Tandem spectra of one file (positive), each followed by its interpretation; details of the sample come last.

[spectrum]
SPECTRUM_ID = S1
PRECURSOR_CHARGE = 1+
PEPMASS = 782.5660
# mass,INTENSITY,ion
146.983,193,C2H5NaO4P+
184.074,1000,
185.075,35,
361.273,23,
389.305,27,
577.514,89,
578.520,37,
599.499,190,C37H68NaO4+
600.502,61,
723.491,148,C39H73NaO8P+
724.490,76,C38H72NNaO8P+
782.565,224,C42H82NNaO8P+ precursor
Result: Ion formula C42H82NNaO8P+; adduct and structure open. Likely class: Glycerophospholipids. Confidence 0.97. Elutes at 10.5 min.

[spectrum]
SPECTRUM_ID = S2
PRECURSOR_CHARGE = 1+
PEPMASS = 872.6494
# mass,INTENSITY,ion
104.122,90,
184.074,1000,C5H15NO4P+
186.082,56,
385.281,47,
427.184,56,
436.303,61,
460.272,67,
611.552,52,C38H76O3P+
625.494,53,C37H70O5P+
691.611,95,
726.555,51,
813.626,48,
814.576,59,C48H81NO7P+
815.578,104,
Result: ether phosphatidylcholine; PC O-44:8; C52H90NO7P; [M+H]+. Elutes at 10.5 min.

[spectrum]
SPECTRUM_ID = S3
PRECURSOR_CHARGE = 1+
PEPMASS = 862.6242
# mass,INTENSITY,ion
184.074,40,
252.268,59,
264.268,989,C18H34N+
265.269,170,
282.281,141,
490.500,47,C33H64NO+
502.501,182,C34H64NO+
503.498,75,
504.505,58,
520.508,1000,C34H66NO2+
521.509,453,
522.511,72,
844.615,205,C46H86NO12+
845.627,90,
Result: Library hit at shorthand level: Hex2Cer 18:1;O2/16:0 | C46H87NO13 | [M+H]+. Class: dihexosylceramide. Elutes at 10.7 min.

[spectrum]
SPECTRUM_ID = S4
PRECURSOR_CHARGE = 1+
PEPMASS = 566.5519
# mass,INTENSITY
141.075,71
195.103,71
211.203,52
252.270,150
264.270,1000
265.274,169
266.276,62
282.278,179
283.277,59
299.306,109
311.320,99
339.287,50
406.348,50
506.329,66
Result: ceramide; Cer 18:1;O2/18:0; C36H71NO3; [M+H]+. Double-bond positions are not determined. Elutes at 10.9 min.

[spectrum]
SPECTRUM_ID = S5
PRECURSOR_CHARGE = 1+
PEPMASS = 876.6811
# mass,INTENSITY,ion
184.074,1000,C5H15NO4P+
185.077,64,
186.078,51,
363.236,38,
417.027,41,
693.474,39,
806.419,42,
808.586,78,
814.597,45,
817.581,69,
874.093,38,
874.602,52,
874.653,43,
876.688,185,C52H95NO7P+ precursor
Result: Lipid: PC O-44:6 (C52H94NO7P, [M+H]+). Sum composition; the individual chains are not resolved. Elutes at 11.0 min.

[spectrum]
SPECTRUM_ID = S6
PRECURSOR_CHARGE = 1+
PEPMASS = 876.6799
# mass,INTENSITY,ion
104.111,39,
125.000,52,C2H6O4P+
146.986,100,
184.074,1000,C5H15NO4P+
185.078,58,
323.023,46,
668.607,38,
672.657,42,
694.606,68,
778.296,37,
808.565,50,
817.608,139,C49H86O7P+
819.667,38,
876.680,147,C52H95NO7P+ precursor
Result: C52H95NO7P+; most likely C52H94NO7P as [M+H]+. No structure assigned. Likely class: Glycerophospholipids. Confidence 1.00. Elutes at 11.0 min.

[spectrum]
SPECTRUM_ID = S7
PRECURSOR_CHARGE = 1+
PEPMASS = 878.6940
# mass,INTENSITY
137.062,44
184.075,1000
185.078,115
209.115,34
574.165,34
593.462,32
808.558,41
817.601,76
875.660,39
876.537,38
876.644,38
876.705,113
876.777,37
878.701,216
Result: Level 3: PC O-44:5 | C52H96NO7P | [M+H]+. Elutes at 11.1 min.

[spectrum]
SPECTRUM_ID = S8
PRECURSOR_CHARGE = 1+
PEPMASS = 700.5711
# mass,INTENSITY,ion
184.074,335,
252.269,96,C17H34N+
264.268,1000,C18H34N+
265.271,144,
282.279,130,C18H36NO+
283.284,32,
339.289,89,C21H39O3+
340.291,25,
502.493,37,
504.509,32,
520.506,131,
521.513,32,
682.560,60,C40H76NO7+
683.562,31,
Result: hexosylceramide; HexCer 18:1;O2/16:0; C40H77NO8; [M+H]+. Elutes at 11.1 min.

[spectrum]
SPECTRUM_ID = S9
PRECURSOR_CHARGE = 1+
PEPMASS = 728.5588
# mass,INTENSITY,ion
95.090,57,
164.014,65,
184.075,999,C12H10NO+
203.184,55,
265.254,80,C18H33O+
337.279,145,
339.289,1000,C21H39O3+
340.298,126,
361.277,66,
362.277,56,
363.279,89,
390.278,63,
392.291,111,C20H43NO4P+
725.558,56,
Result: Ion formula C41H79NO7P+; adduct and structure open. Likely class: Glycerophospholipids. Confidence 0.99. Elutes at 11.1 min.

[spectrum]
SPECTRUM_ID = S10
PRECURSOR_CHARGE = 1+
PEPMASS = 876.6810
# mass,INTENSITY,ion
161.133,74,C12H17+
179.103,67,
184.075,1000,
185.076,101,
278.286,52,
351.256,70,
534.519,91,
568.209,58,
581.502,55,
806.584,90,
810.593,77,
813.534,51,
817.648,51,C50H90O6P+
822.653,56,C52H89NO4P+
Result: Lipid: PC O-44:6 (C52H94NO7P, [M+H]+). Elutes at 11.2 min.

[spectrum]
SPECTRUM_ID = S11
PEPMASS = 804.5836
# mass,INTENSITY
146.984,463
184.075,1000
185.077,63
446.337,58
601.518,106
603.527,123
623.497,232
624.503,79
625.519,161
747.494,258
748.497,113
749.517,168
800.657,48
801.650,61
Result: No annotation. Elutes at 11.3 min.

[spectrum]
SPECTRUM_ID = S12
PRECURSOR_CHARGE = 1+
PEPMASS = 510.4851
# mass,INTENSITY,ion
85.033,54,
109.108,32,
153.095,39,
198.222,35,
224.238,59,C15H30N+
236.236,726,C16H30N+
237.239,66,
252.268,132,C17H34N+
254.250,126,
255.256,42,
264.269,1000,C18H34N+
265.103,52,
265.270,154,
282.280,126,C18H36NO+
Result: Fragments are those of a ceramide. Mass fits Cer 32:1;O2, C32H63NO3, as [M+H]+. Elutes at 11.3 min.

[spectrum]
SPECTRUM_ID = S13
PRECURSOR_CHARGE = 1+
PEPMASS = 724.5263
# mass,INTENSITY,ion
131.090,116,
133.104,164,
184.074,1000,C5H15NO4P+
185.081,212,C9H13O4+
269.223,144,
279.265,223,
337.274,131,C21H37O3+
339.288,198,
361.272,718,
362.275,244,
364.260,222,C18H39NO4P+
540.470,180,
681.481,184,
724.525,313,C41H75NO7P+ precursor
Result: Ion formula C41H75NO7P+; adduct and structure open. Likely class: Glycerophospholipids. Confidence 0.99. Elutes at 11.5 min.

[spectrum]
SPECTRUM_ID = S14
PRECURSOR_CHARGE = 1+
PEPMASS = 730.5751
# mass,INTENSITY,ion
135.123,51,
184.074,1000,C5H15NO4P+
203.177,66,
337.270,46,
338.274,66,
339.289,636,C21H39O3+
340.295,152,
351.145,44,
391.286,49,C24H39O4+
392.291,88,C20H43NO4P+
587.530,51,
589.546,85,
590.549,45,C38H72NO3+
591.544,43,
Result: Ion formula C41H81NO7P+; adduct and structure open. Likely class: Glycerophospholipids. Confidence 1.00. Elutes at 11.7 min.

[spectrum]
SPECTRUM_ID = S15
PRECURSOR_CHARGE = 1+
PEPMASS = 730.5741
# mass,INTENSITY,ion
149.135,53,
184.073,1000,C5H15NO4P+
247.234,42,
313.269,35,
337.281,65,
339.287,306,
340.289,104,
364.287,74,
390.278,43,
391.284,43,C24H39O4+
392.294,76,
589.569,51,C36H78O3P+
593.552,36,
728.461,54,
Result: Ion formula C41H81NO7P+; adduct and structure open. Likely class: Glycerophospholipids. Confidence 0.91. Elutes at 11.8 min.

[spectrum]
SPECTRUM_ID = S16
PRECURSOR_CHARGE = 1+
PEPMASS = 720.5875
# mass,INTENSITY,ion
95.090,85,
119.086,49,C9H11+
121.101,68,C9H13+
145.999,53,
150.137,51,
184.075,1000,
185.080,50,
197.110,47,
361.271,256,
362.280,65,
364.258,74,
577.508,167,
583.500,55,
664.471,52,
Result: Level 3: PC O-32:0 | C40H82NO7P | [M+H]+. Elutes at 11.8 min.

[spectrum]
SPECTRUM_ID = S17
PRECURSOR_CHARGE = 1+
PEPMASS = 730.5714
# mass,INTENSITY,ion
124.998,26,
146.980,30,
149.132,47,
184.075,1000,C12H10NO+
185.079,70,
337.271,133,
338.278,27,
339.290,380,C21H39O3+
340.291,110,
390.287,26,
391.281,26,
392.295,60,C27H38NO+
588.539,30,
589.550,53,
Result: Ion formula C41H81NO7P+; adduct and structure open. Likely class: Glycerophospholipids. Confidence 0.91. Elutes at 11.9 min.

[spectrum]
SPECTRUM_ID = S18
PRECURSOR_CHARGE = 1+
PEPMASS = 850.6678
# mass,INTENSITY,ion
162.955,62,
167.061,78,
184.074,1000,C5H15NO4P+
184.158,94,
251.133,91,
279.107,91,
689.620,65,C41H86O5P+
782.544,58,
782.585,93,
791.583,132,
792.595,72,
807.987,62,
847.643,63,
850.667,163,
Result: ether phosphatidylcholine; PC O-42:5; C50H92NO7P; [M+H]+. Elutes at 12.1 min.

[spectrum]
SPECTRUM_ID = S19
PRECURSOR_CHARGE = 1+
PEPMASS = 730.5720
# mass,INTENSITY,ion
109.104,31,
146.984,25,
184.075,1000,C12H10NO+
185.080,42,
306.283,25,
307.295,42,
337.274,107,C21H37O3+
339.288,324,
340.293,90,
390.275,54,C20H41NO4P+
523.472,25,
589.557,38,
590.563,46,C35H77NO3P+
591.538,31,
Result: Ion formula C41H81NO7P+; adduct and structure open. Likely class: Glycerophospholipids. Confidence 1.00. Elutes at 12.1 min.

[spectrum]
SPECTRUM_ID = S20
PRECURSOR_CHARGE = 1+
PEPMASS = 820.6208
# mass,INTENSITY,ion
132.129,32,
146.995,34,
184.075,1000,
337.156,38,
617.597,51,
645.632,34,
677.552,40,C45H73O4+
751.523,36,
760.533,34,
761.537,136,
762.536,67,
763.574,39,
765.580,45,C45H82O7P+
818.610,50,
Result: ether phosphatidylcholine; PC O-40:6; C48H86NO7P; [M+H]+. Only the total of carbons and double bonds is known. Elutes at 12.1 min.

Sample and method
Organism: Homo sapiens
Instrument: maXis
Study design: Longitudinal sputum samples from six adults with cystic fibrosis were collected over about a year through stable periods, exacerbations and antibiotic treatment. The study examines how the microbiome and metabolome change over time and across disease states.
Extract: ethyl acetate and methanol
Clinical group: cystic fibrosis
Material: sputum
Method: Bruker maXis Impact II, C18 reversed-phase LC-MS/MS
Dataset: Longitudinal CF Sputum Samples
Keywords: Cystic Fibrosis
